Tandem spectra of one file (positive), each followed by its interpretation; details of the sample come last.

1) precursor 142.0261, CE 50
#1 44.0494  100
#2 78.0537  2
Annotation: Ion formula C2H9NO4P+; adduct and structure open. (p = 0.99). tR 777 s.
Possible structures for C2H8NO4P [M+H]+ (probability): 21% Ethanolamine phosphate, NCCOP(=O)(O)O; 79% other
Peaks: 44.0494 = C2H6N+ (H3PO4 lost)

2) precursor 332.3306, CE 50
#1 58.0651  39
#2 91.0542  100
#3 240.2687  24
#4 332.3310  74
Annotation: Ion formula C23H42N+; adduct and structure open. (p = 1.00). tR 778 s.
Peaks: 332.3310 = C23H42N+ (precursor); 240.2687 = C16H34N+ (C7H8 lost); 91.0542 = C7H7+; 58.0651 = C3H8N+

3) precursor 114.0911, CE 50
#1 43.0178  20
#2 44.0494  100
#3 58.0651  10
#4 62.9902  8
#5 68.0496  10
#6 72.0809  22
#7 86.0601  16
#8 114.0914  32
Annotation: Ion formula C6H12NO+; adduct and structure open. Possibly formed in the source. (p = 0.97). tR 776 s.
Peaks: 114.0914 = C6H12NO+ (precursor); 86.0601 = C4H8NO+ (C2H4 lost); 72.0809 = C4H10N+ (C2H2O lost); 68.0496 = C4H6N+ (C2H6O lost); 58.0651 = C3H8N+ (C3H4O lost); 44.0494 = C2H6N+ (C4H6O lost); 43.0178 = C2H3O+ (C4H9N lost)

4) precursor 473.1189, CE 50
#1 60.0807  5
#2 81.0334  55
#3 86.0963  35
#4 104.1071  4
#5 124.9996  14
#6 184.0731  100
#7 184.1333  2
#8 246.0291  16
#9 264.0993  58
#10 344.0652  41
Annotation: Likely formula C14H26N4O10P2 ([M+H]+, ion C14H27N4O10P2+). (p = 0.78). tR 778 s.
Possible structures for C14H26N4O10P2 [M+H]+ (probability): 31% C[N+](C)(C)CCOP(=O)(O)OP(=O)([O-])OCC1OC(n2ccc(N)nc2=O)CC1O; 69% other
Peaks: 344.0652 = C10H20NO8P2+; 264.0993 = C10H19NO5P+; 184.0731 = C5H15NO4P+; 124.9996 = C2H6O4P+; 86.0963 = C5H12N+; 81.0334 = C5H5O+; 60.0807 = C3H10N+

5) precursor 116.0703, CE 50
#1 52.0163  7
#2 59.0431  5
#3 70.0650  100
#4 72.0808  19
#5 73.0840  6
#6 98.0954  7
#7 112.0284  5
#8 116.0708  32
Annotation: Ion formula C5H10NO2+; adduct and structure open. Possibly formed in the source. (p = 1.00). tR 776 s.
Peaks: 116.0708 = C5H10NO2+ (precursor); 72.0808 = C4H10N+ (CO2 lost); 70.0650 = C4H8N+ (CH2O2 lost)

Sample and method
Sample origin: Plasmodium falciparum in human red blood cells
MS platform: Thermo Orbitrap Exploris 240
Sample: material: red blood cells; treatment: vehicle (DMSO); strain: PfD7-GFP; time: 12 h; health: infected; chromatography: HILIC; Atlantis Premier BEH Z-HILIC (100 x 2.1mm, 1.7um)
Data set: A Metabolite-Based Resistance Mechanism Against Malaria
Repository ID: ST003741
